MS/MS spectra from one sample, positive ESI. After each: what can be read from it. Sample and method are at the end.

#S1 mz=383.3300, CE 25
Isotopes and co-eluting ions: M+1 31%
major, above 25% of base peak:
383.330 [precursor]
minor, below 5%:
81.070 [C6H9+] 95.086 [C7H11+] 228.951 247.242 [C18H31+]
-> The ion is C27H43O+. tR 0.1 min.
Candidates, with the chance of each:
3,5-cholestadien-7-one, CC(C)CCCC(C)C1CCC2C3C(=O)C=C4C=CCCC4(C)C3CCC12C as [M+H]+ 0.40
CC(C)CCCC(C)C1CCC2C3C(C=O)=C4C=CCCC4(C)C3CCC12C as [M+H]+ 0.15
7-Oxocholesterol, CC(C)CCCC(C)C1CCC2C3C(=O)C=C4CC(O)CCC4(C)C3CCC12C as [M+H-H2O]+ 0.06
CC(C)CCCC(C)C1CCC2C3=CC=C4CC(=O)CCC4(C)C3CCC21C as [M+H]+ 0.04
something else 0.35

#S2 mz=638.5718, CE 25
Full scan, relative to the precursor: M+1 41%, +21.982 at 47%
major, above 25% of base peak:
337.273 339.289 [C21H39O3+] 341.306 [C21H41O3+] 603.536 [C39H71O4+ (H2O + NH3 lost)]
moderate, 5-25%:
104.963 226.932 245.226 [C18H29+] 313.278 [C22H35N+•] 367.019
-> Lipid: DG 36:2 (C39H72O5, [M+NH4]+). tR 0.1 min.

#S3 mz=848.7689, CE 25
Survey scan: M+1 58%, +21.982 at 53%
major, above 25% of base peak:
551.504 [C35H67O4+] 575.501
moderate, 5-25%:
81.071 [C6H9+] 125.916 170.995 184.072 301.247 549.489 [C35H65O4+] 587.557
-> triacylglycerol; TG 50:2; C53H98O6; [M+NH4]+. tR 0.1 min.

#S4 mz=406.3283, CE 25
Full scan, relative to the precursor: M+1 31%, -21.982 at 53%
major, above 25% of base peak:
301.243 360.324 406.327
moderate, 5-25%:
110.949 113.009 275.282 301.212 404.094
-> No confident match or formula. tR 0.1 min.

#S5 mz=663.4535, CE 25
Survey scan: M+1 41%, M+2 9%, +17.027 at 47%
major, above 25% of base peak:
495.265 [C30H40O4P+] 551.328 [C34H48O4P+] 607.391 [C38H56O4P+ (C4H8 lost)]
moderate, 5-25%:
342.307 439.202 [C26H32O4P+] 663.453 [precursor]
minor, below 5%:
204.181 270.229 292.863 301.239 341.306 383.139 495.332 551.426 607.504 628.542
-> Neutral formula C42H63O4P ([M+H]+); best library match Tris(2,4-di-tert-butylphenyl)phosphate, SMILES CC(C)(C)c1ccc(OP(=O)(Oc2ccc(C(C)(C)C)cc2C(C)(C)C)Oc2ccc(C(C)(C)C)cc2C(C)(C)C)c(C(C)(C)C)c1. tR 0.2 min.

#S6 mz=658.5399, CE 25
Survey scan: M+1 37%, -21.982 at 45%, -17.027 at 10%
major, above 25% of base peak:
313.273 [C19H37O3+]
moderate, 5-25%:
81.070 [C6H9+] 83.086 [C6H11+] 89.060 95.086 [C7H11+] 123.117 [C9H15+] 133.086 168.061 257.246 293.225 301.234 311.234 337.269 385.272 623.505 [C41H67O4+ (H2O + NH3 lost)]
minor, below 5%:
97.955 121.101 [C9H13+]
-> Likely formula C41H68O5 ([M+NH4]+, ion C41H72NO5+). tR 0.2 min.

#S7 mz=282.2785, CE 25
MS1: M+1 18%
major, above 25% of base peak:
282.278 [precursor]
moderate, 5-25%:
81.070 83.086 [C6H11+] 85.101 95.086 [C7H11+] 97.065 97.101 [C7H13+] 111.117 [C8H15+] 121.101 128.107 135.117 [C10H15+] 149.132 [C11H17+] 247.242 [C18H31+ (H2O + NH3 lost)] 265.253 [C18H33O+ (NH3 lost)]
minor, below 5%:
125.096 243.240
-> C18H35NO, [M+H]+: FA 18:1 amide or an isomer (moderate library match). tR 0.2 min.

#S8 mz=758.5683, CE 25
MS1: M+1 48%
major, above 25% of base peak:
184.073 [C5H15NO4P+]
minor, below 5%:
86.097 125.000 228.951 299.058 301.225 309.339 415.036 445.777 758.566 [precursor]
-> Fragments are those of a phosphatidylcholine. Mass fits PC 34:2, C42H80NO8P, as [M+H]+. tR 0.2 min.

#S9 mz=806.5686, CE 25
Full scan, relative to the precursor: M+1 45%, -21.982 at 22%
major, above 25% of base peak:
184.073 [C5H15NO4P+]
moderate, 5-25%:
806.563 [precursor]
minor, below 5%:
86.097 125.000 229.817 301.229 403.789 579.519 734.550 802.312
-> Lipid: PC 38:6 (C46H80NO8P, [M+H]+). tR 0.2 min.

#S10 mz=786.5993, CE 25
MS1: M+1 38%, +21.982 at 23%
major, above 25% of base peak:
184.073 [C5H15NO4P+]
moderate, 5-25%:
786.599 [precursor]
minor, below 5%:
86.043 86.097 [C5H12N+] 275.918 301.203 301.242 365.346 490.813 529.723 746.954
-> PC 36:2, C44H84NO8P, [M+H]+; phosphatidylcholine by its class-specific fragments. tR 0.2 min.

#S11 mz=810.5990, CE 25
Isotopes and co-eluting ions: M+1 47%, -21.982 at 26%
major, above 25% of base peak:
184.073 [C5H15NO4P+]
minor, below 5%:
86.097 125.000 168.049 301.212 301.247 517.038 541.550 622.920 757.311 810.595 [precursor]
-> phosphatidylcholine; PC 38:4; C46H84NO8P; [M+H]+. tR 0.2 min.

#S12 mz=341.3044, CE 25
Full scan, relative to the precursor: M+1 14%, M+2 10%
major, above 25% of base peak:
341.306 [precursor]
moderate, 5-25%:
81.070 [C6H9+] 83.086 [C6H11+] 85.101 [C6H13+] 95.086 [C7H11+] 109.101 [C8H13+] 181.077 233.102 249.183 283.031 299.258 [C18H35O3+ (C3H6 lost)]
-> The ion is C21H41O3+. May be an in-source fragment. tR 0.2 min.

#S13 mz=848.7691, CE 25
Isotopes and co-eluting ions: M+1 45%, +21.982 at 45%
major, above 25% of base peak:
226.938 551.506 [C35H67O4+] 575.502 [C37H67O4+]
moderate, 5-25%:
95.086 [C7H11+] 179.995 184.074 197.235 198.085 301.212 323.278 549.490 [C35H65O4+] 577.510 [C36H67NO4+•]
-> [M+NH4]+ of TG 50:2, C53H98O6 (rule-based lipid annotation). tR 0.3 min.

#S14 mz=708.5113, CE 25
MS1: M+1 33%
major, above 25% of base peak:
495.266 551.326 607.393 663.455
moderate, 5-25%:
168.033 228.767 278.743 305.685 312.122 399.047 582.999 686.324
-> No annotation. tR 0.3 min.

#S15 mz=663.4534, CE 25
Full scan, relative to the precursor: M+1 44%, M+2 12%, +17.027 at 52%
major, above 25% of base peak:
495.265 [C30H40O4P+] 551.328 [C34H48O4P+] 607.390 [C38H56O4P+ (C4H8 lost)]
moderate, 5-25%:
341.303 342.309 439.203 [C26H32O4P+] 663.453 [precursor]
minor, below 5%:
137.826 144.913 301.224 383.138 495.331 551.229 628.532
-> Putatively Tris(2,4-di-tert-butylphenyl)phosphate (C42H63O4P, [M+H]+): CC(C)(C)c1ccc(OP(=O)(Oc2ccc(C(C)(C)C)cc2C(C)(C)C)Oc2ccc(C(C)(C)C)cc2C(C)(C)C)c(C(C)(C)C)c1 May be an in-source fragment of S14. tR 0.3 min.

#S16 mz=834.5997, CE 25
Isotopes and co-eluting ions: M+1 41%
major, above 25% of base peak:
184.073 [C5H15NO4P+]
moderate, 5-25%:
301.243 834.594 [precursor]
minor, below 5%:
86.097 [C5H12N+] 161.075 301.210 337.892 350.271 615.290
-> Fragments are those of a phosphatidylcholine. Mass fits PC 40:6, C48H84NO8P, as [M+H]+. tR 0.3 min.

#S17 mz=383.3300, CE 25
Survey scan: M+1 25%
major, above 25% of base peak:
383.330 [precursor]
moderate, 5-25%:
81.070 [C6H9+]
minor, below 5%:
95.086 [C7H11+] 163.149 [C12H19+] 247.242 [C18H31+] 301.207 301.247 333.031 343.960 365.319 [C27H41+ (H2O lost)]
-> The ion is C27H43O+. tR 0.3 min.
Candidates, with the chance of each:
3,5-cholestadien-7-one, CC(C)CCCC(C)C1CCC2C3C(=O)C=C4C=CCCC4(C)C3CCC12C as [M+H]+ 0.30
CC(C)CCCC(C)C1CCC2C3C(C=O)=C4C=CCCC4(C)C3CCC12C as [M+H]+ 0.09
7-Oxocholesterol, CC(C)CCCC(C)C1CCC2C3C(=O)C=C4CC(O)CCC4(C)C3CCC12C as [M+H-H2O]+ 0.05
CC(C)CCCC(C)C1CCC2C3=CC=C4CC(=O)CCC4(C)C3CCC21C as [M+H]+ 0.05
CC(C)C(=O)CCC(C)C1CCC2C3CC=C4C=CCCC4(C)C3CCC12C as [M+H]+ 0.05
something else 0.46

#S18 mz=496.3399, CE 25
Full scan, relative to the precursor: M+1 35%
major, above 25% of base peak:
104.107 [C5H14NO+] 184.073 [C5H15NO4P+] 496.337 [precursor]
moderate, 5-25%:
89.060 114.962 133.086 283.173 301.229 410.677 478.323
-> Fragments are those of a lysophosphatidylcholine. Mass fits LPC 16:0, C24H50NO7P, as [M+H]+. tR 0.3 min.

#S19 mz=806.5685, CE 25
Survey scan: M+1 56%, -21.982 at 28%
major, above 25% of base peak:
184.073 [C5H15NO4P+]
minor, below 5%:
86.097 [C5H12N+] 90.074 110.957 125.000 241.755 806.561
-> Fragments are those of a phosphatidylcholine. Mass fits PC 38:6, C46H80NO8P, as [M+H]+. tR 0.3 min.

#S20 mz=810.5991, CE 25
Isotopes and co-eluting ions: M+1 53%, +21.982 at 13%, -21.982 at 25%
major, above 25% of base peak:
184.073 [C5H15NO4P+]
moderate, 5-25%:
810.597 [precursor]
minor, below 5%:
86.097 199.874 229.820 231.840
-> Fragments are those of a phosphatidylcholine. Mass fits PC 38:4, C46H84NO8P, as [M+H]+. tR 0.3 min.

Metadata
Organism: Mus musculus
Acquired on: Thermo Q Exactive Plus Orbitrap
Run details: method: positive mode, reversed phase C18; material: liver; treatment: 24 h fasting then N-acetylcysteine; genotype: wild type; time: 3 h NAC; chromatography: Reversed phase; ACQUITY UPLC CSH C18 (100 x 2.1mm,1.7um)
Project: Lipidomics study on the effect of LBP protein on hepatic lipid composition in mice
